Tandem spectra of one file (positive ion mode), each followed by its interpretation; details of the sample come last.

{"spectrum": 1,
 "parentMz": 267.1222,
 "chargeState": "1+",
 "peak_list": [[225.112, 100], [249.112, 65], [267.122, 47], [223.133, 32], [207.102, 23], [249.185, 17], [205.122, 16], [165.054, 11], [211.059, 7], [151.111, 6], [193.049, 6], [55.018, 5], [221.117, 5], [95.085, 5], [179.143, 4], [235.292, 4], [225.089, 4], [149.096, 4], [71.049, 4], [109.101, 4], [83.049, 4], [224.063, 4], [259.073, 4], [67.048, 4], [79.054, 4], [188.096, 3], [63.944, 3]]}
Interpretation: Composition C14H19O5+; not identified further. It comes off at 769 s.
Peaks:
  55.018: C3H3O+
  71.049: C4H7O+
  95.085: C7H11+
  149.096: C10H13O+
  151.111: C10H15O+
  165.054: C9H9O3+
  179.143: C12H19O+
  193.049: C10H9O4+
  205.122: C13H17O2+
  207.102: C12H15O3+
  211.059: C10H11O5+
  221.117: C13H17O3+
  223.133: C13H19O3+
  225.112: C12H17O4+
  249.112: C14H17O4+
  267.122: precursor

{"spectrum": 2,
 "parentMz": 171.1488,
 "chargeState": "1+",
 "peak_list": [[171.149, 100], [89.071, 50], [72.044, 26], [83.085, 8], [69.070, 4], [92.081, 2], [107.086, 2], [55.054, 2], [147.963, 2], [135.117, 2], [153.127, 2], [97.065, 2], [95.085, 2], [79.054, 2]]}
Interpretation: Ion C9H19N2O+, likely [M+H]+ of C9H18N2O; structure open. It comes off at 773 s.
Peaks:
  55.054: C4H7+
  69.070: C5H9+
  72.044: C3H6NO+
  83.085: C6H11+
  89.071: C3H9N2O+
  107.086: C8H11+
  171.149: precursor
Candidates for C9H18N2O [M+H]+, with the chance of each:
  0.37 3-Cyclohexyl-1,1-dimethylurea, CN(C)C(=O)NC1CCCCC1
  0.63 not listed

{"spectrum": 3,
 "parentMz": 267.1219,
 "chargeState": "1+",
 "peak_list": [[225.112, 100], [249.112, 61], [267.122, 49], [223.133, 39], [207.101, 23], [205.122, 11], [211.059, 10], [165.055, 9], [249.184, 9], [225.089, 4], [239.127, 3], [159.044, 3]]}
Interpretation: Composition C14H19O5+; not identified further. It comes off at 776 s.
Peaks:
  165.055: C9H9O3+
  205.122: C13H17O2+
  207.101: C12H15O3+
  211.059: C10H11O5+
  223.133: C13H19O3+
  225.112: C12H17O4+
  249.112: C14H17O4+
  267.122: precursor

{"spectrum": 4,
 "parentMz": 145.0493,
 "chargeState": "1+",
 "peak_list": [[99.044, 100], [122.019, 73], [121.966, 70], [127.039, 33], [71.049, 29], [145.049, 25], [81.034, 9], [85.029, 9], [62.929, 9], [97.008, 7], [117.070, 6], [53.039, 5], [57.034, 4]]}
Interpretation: Composition C6H9O4+; not identified further. It comes off at 778 s.
Peaks:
  53.039: C4H5+
  71.049: C4H7O+
  81.034: C5H5O+
  85.029: C4H5O2+
  99.044: C5H7O2+
  127.039: C6H7O3+
  145.049: precursor

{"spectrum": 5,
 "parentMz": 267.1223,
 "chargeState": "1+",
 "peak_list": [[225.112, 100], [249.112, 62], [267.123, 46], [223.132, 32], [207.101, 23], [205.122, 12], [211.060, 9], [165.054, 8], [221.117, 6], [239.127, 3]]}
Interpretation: Composition C14H19O5+; not identified further. It comes off at 782 s.
Peaks:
  165.054: C9H9O3+
  205.122: C13H17O2+
  207.101: C12H15O3+
  211.060: C10H11O5+
  221.117: C13H17O3+
  223.132: C13H19O3+
  225.112: C12H17O4+
  249.112: C14H17O4+
  267.123: precursor

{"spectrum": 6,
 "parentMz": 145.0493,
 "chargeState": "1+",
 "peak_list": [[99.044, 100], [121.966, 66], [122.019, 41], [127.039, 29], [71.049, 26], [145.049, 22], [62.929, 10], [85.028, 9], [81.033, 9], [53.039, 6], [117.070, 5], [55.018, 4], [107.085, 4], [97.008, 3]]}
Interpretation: Composition C6H9O4+; not identified further. It comes off at 784 s.
Peaks:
  53.039: C4H5+
  55.018: C3H3O+
  71.049: C4H7O+
  81.033: C5H5O+
  85.028: C4H5O2+
  99.044: C5H7O2+
  127.039: C6H7O3+
  145.049: precursor

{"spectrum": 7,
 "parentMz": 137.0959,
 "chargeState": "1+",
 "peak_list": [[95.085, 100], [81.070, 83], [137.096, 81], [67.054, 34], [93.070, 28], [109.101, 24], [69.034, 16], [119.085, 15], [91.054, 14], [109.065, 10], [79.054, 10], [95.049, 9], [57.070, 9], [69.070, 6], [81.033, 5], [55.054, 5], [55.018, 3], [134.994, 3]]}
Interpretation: Composition C9H13O+; not identified further. It comes off at 785 s.
Peaks:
  55.054: C4H7+
  57.070: C4H9+
  67.054: C5H7+
  69.034: C4H5O+
  69.070: C5H9+
  79.054: C6H7+
  81.033: C5H5O+
  81.070: C6H9+
  91.054: C7H7+
  93.070: C7H9+
  95.049: C6H7O+
  95.085: C7H11+
  109.065: C7H9O+
  109.101: C8H13+
  119.085: C9H11+
  137.096: precursor

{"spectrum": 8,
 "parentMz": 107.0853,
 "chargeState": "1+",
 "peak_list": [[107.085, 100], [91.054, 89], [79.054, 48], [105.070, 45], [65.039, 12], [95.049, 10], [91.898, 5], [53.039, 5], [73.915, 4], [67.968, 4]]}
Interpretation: Composition C8H11+; not identified further. It comes off at 785 s.
Peaks:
  53.039: C4H5+
  65.039: C5H5+
  79.054: C6H7+
  91.054: C7H7+
  107.085: precursor
Candidates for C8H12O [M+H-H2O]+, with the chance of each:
  0.07 2,5-dimethylcyclohexa-2,4-dien-1-ol, CC1=CC=C(C)C(O)C1
  0.06 1,5-dimethylcyclohexa-2,4-dien-1-ol, CC1=CC=CC(C)(O)C1
  0.05 1,4-dimethylcyclohexa-2,4-dien-1-ol, CC1=CCC(C)(O)C=C1
  0.82 not listed

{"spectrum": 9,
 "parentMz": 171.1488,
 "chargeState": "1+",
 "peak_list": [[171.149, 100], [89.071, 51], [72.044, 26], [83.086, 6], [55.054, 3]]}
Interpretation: Ion C9H19N2O+, likely [M+H]+ of C9H18N2O; structure open. It comes off at 785 s.
Peaks:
  55.054: C4H7+
  72.044: C3H6NO+
  83.086: C6H11+
  89.071: C3H9N2O+
  171.149: precursor
Candidates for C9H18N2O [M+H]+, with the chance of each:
  0.28 3-Cyclohexyl-1,1-dimethylurea, CN(C)C(=O)NC1CCCCC1
  0.72 not listed

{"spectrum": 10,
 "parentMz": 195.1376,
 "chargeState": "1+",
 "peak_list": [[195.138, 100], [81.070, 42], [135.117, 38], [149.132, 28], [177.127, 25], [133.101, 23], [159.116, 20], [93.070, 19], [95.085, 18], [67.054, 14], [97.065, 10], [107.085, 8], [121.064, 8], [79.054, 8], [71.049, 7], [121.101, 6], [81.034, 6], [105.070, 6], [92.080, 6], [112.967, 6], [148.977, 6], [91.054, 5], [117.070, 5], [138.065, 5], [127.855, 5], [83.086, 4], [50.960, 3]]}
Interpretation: Composition C12H19O2+; not identified further. It comes off at 788 s.
Peaks:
  67.054: C5H7+
  71.049: C4H7O+
  79.054: C6H7+
  81.034: C5H5O+
  81.070: C6H9+
  83.086: C6H11+
  91.054: C7H7+
  93.070: C7H9+
  95.085: C7H11+
  97.065: C6H9O+
  105.070: C8H9+
  107.085: C8H11+
  117.070: C9H9+
  121.064: C8H9O+
  121.101: C9H13+
  133.101: C10H13+
  135.117: C10H15+
  149.132: C11H17+
  159.116: C12H15+
  177.127: C12H17O+
  195.138: precursor

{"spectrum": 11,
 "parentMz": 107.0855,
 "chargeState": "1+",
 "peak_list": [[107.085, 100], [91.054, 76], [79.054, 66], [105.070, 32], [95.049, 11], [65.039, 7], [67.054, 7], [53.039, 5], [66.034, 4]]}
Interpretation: Composition C8H11+; not identified further. It comes off at 791 s.
Peaks:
  53.039: C4H5+
  65.039: C5H5+
  67.054: C5H7+
  79.054: C6H7+
  91.054: C7H7+
  107.085: precursor

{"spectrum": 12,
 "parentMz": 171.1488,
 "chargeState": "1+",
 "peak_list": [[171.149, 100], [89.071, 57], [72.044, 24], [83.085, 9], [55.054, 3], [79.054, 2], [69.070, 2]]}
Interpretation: Ion C9H19N2O+, likely [M+H]+ of C9H18N2O; structure open. It comes off at 798 s.
Peaks:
  55.054: C4H7+
  72.044: C3H6NO+
  83.085: C6H11+
  89.071: C3H9N2O+
  171.149: precursor
Candidates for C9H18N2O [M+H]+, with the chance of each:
  0.37 3-Cyclohexyl-1,1-dimethylurea, CN(C)C(=O)NC1CCCCC1
  0.63 not listed

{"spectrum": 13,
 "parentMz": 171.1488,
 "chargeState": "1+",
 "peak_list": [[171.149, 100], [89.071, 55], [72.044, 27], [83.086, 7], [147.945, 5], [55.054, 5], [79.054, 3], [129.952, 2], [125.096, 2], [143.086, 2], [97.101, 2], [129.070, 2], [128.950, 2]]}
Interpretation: Ion C9H19N2O+, likely [M+H]+ of C9H18N2O; structure open. It comes off at 806 s.
Peaks:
  55.054: C4H7+
  72.044: C3H6NO+
  79.054: C6H7+
  83.086: C6H11+
  89.071: C3H9N2O+
  171.149: precursor
Candidates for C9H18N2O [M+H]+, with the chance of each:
  0.37 3-Cyclohexyl-1,1-dimethylurea, CN(C)C(=O)NC1CCCCC1
  0.63 not listed

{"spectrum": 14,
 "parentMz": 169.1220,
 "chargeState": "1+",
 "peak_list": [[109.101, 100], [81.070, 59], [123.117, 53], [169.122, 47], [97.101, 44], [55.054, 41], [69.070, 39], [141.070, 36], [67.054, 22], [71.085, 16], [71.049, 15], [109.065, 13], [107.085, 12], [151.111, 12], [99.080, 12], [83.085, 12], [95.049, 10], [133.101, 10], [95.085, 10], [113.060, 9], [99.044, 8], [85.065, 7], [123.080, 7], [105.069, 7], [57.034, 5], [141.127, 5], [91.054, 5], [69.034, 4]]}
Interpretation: Composition C10H17O2+; not identified further. It comes off at 809 s.
Peaks:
  55.054: C4H7+
  57.034: C3H5O+
  67.054: C5H7+
  69.034: C4H5O+
  69.070: C5H9+
  71.049: C4H7O+
  71.085: C5H11+
  81.070: C6H9+
  83.085: C6H11+
  85.065: C5H9O+
  91.054: C7H7+
  95.049: C6H7O+
  95.085: C7H11+
  97.101: C7H13+
  99.044: C5H7O2+
  99.080: C6H11O+
  105.069: C8H9+
  107.085: C8H11+
  109.065: C7H9O+
  109.101: C8H13+
  113.060: C6H9O2+
  123.080: C8H11O+
  123.117: C9H15+
  133.101: C10H13+
  141.127: C9H17O+
  151.111: C10H15O+
  169.122: precursor

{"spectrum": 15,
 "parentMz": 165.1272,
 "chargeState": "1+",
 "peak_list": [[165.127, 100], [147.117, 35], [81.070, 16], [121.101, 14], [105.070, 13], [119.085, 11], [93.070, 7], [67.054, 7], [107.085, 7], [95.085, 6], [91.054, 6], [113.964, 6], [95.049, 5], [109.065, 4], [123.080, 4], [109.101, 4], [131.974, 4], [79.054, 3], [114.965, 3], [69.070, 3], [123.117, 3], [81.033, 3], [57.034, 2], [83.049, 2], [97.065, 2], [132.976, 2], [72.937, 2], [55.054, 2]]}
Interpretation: Composition C11H17O+; not identified further. It comes off at 811 s.
Peaks:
  55.054: C4H7+
  57.034: C3H5O+
  67.054: C5H7+
  69.070: C5H9+
  79.054: C6H7+
  81.033: C5H5O+
  81.070: C6H9+
  83.049: C5H7O+
  91.054: C7H7+
  93.070: C7H9+
  95.049: C6H7O+
  95.085: C7H11+
  97.065: C6H9O+
  105.070: C8H9+
  107.085: C8H11+
  109.065: C7H9O+
  109.101: C8H13+
  119.085: C9H11+
  121.101: C9H13+
  123.080: C8H11O+
  123.117: C9H15+
  147.117: C11H15+
  165.127: precursor

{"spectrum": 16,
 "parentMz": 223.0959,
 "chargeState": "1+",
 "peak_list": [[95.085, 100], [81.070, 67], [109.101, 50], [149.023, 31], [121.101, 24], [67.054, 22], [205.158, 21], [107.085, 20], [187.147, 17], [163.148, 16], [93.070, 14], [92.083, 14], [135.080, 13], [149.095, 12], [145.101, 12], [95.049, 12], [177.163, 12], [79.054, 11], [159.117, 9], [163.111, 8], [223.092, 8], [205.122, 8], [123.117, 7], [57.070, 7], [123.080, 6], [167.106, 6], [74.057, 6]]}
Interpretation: Ion C12H15O4+, likely [M+H]+ of C12H14O4; structure open. It comes off at 812 s.
Peaks:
  57.070: C4H9+
  67.054: C5H7+
  79.054: C6H7+
  81.070: C6H9+
  93.070: C7H9+
  95.049: C6H7O+
  95.085: C7H11+
  107.085: C8H11+
  109.101: C8H13+
  121.101: C9H13+
  123.080: C8H11O+
  123.117: C9H15+
  135.080: C9H11O+
  145.101: C11H13+
  149.023: C8H5O3+
  149.095: C10H13O+
  167.106: C10H15O2+
Candidates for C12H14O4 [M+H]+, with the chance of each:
  0.30 Diethyl phthalate, CCOC(=O)c1ccccc1C(=O)OCC
  0.18 Monobutyl phthalate, CCCCOC(=O)c1ccccc1C(=O)O
  0.52 not listed

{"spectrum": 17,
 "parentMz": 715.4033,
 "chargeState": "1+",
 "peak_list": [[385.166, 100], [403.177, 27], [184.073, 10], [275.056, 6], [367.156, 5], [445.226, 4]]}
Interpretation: Unknown. It comes off at 812 s.

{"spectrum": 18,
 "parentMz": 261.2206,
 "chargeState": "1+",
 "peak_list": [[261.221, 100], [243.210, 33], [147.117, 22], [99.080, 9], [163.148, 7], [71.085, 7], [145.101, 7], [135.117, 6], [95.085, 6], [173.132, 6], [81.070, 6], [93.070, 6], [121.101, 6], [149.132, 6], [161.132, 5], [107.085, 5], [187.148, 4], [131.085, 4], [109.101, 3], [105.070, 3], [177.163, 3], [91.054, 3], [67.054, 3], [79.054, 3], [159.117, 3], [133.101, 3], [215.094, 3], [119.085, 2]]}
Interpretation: Composition C18H29O+; not identified further. Class: Fatty Acyls. It comes off at 813 s.
Peaks:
  67.054: C5H7+
  71.085: C5H11+
  79.054: C6H7+
  81.070: C6H9+
  91.054: C7H7+
  93.070: C7H9+
  95.085: C7H11+
  99.080: C6H11O+
  105.070: C8H9+
  107.085: C8H11+
  109.101: C8H13+
  119.085: C9H11+
  121.101: C9H13+
  131.085: C10H11+
  133.101: C10H13+
  135.117: C10H15+
  145.101: C11H13+
  147.117: C11H15+
  149.132: C11H17+
  159.117: C12H15+
  161.132: C12H17+
  163.148: C12H19+
  173.132: C13H17+
  177.163: C13H21+
  187.148: C14H19+
  243.210: C18H27+
  261.221: precursor

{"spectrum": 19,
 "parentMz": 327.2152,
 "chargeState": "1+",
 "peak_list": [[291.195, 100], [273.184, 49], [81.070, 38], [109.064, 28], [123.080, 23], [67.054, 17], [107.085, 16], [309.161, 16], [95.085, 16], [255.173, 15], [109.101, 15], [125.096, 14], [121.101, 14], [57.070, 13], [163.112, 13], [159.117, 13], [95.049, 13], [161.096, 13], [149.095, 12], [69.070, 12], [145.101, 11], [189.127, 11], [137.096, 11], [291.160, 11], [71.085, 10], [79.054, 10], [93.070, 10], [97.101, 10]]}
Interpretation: Composition C18H31O5+; not identified further. It comes off at 826 s.
Peaks:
  57.070: C4H9+
  67.054: C5H7+
  69.070: C5H9+
  71.085: C5H11+
  79.054: C6H7+
  81.070: C6H9+
  93.070: C7H9+
  95.049: C6H7O+
  95.085: C7H11+
  97.101: C7H13+
  107.085: C8H11+
  109.064: C7H9O+
  109.101: C8H13+
  121.101: C9H13+
  123.080: C8H11O+
  125.096: C8H13O+
  137.096: C9H13O+
  145.101: C11H13+
  149.095: C10H13O+
  159.117: C12H15+
  161.096: C11H13O+
  163.112: C11H15O+
  255.173: C18H23O+
  273.184: C18H25O2+
  291.195: C18H27O3+

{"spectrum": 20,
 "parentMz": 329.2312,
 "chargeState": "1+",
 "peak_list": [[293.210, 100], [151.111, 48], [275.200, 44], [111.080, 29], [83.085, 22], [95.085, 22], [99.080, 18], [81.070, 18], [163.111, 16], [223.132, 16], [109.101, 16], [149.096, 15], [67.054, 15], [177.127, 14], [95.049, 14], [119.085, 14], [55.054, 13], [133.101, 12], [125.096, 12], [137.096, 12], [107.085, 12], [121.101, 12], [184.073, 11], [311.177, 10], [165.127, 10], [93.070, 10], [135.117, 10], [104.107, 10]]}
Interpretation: Composition C18H33O5+; not identified further. It comes off at 828 s.
Peaks:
  55.054: C4H7+
  67.054: C5H7+
  81.070: C6H9+
  83.085: C6H11+
  93.070: C7H9+
  95.049: C6H7O+
  95.085: C7H11+
  99.080: C6H11O+
  107.085: C8H11+
  109.101: C8H13+
  111.080: C7H11O+
  119.085: C9H11+
  121.101: C9H13+
  125.096: C8H13O+
  133.101: C10H13+
  135.117: C10H15+
  137.096: C9H13O+
  149.096: C10H13O+
  151.111: C10H15O+
  163.111: C11H15O+
  165.127: C11H17O+
  177.127: C12H17O+
  184.073: C9H12O4+•
  275.200: C18H27O2+
  293.210: C18H29O3+

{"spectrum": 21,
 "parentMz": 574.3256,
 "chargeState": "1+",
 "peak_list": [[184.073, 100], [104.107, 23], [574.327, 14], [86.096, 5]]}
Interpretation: Composition C26H54ClNO8P+; not identified further. It comes off at 828 s.
Peaks:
  86.096: C5H12N+
  104.107: C5H14NO+
  574.327: precursor
Candidates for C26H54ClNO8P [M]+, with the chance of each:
  0.14 CCCCCCCCC(O)C(Cl)CCCCCCCC(=O)OC(CO)CO[P+]([O-])(O)OCC[N+](C)(C)C
  0.86 not listed

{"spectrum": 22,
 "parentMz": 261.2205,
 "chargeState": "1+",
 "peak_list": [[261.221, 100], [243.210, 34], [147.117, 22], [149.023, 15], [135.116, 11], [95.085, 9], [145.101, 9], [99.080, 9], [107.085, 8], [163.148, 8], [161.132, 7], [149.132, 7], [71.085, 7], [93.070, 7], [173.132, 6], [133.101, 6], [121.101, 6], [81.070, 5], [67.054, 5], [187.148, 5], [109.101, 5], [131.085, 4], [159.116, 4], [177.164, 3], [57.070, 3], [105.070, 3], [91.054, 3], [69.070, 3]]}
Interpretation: Composition C18H29O+; not identified further. It comes off at 829 s.
Peaks:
  57.070: C4H9+
  67.054: C5H7+
  69.070: C5H9+
  71.085: C5H11+
  81.070: C6H9+
  91.054: C7H7+
  93.070: C7H9+
  95.085: C7H11+
  99.080: C6H11O+
  105.070: C8H9+
  107.085: C8H11+
  109.101: C8H13+
  121.101: C9H13+
  131.085: C10H11+
  133.101: C10H13+
  135.116: C10H15+
  145.101: C11H13+
  147.117: C11H15+
  149.132: C11H17+
  159.116: C12H15+
  161.132: C12H17+
  163.148: C12H19+
  173.132: C13H17+
  177.164: C13H21+
  187.148: C14H19+
  243.210: C18H27+
  261.221: precursor

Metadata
Species: Homo sapiens
Method: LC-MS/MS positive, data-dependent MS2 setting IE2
Material: serum (reference material SRM 909c)
Data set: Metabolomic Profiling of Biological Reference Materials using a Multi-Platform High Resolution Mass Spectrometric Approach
Keywords: Metabolomics, Biofluid
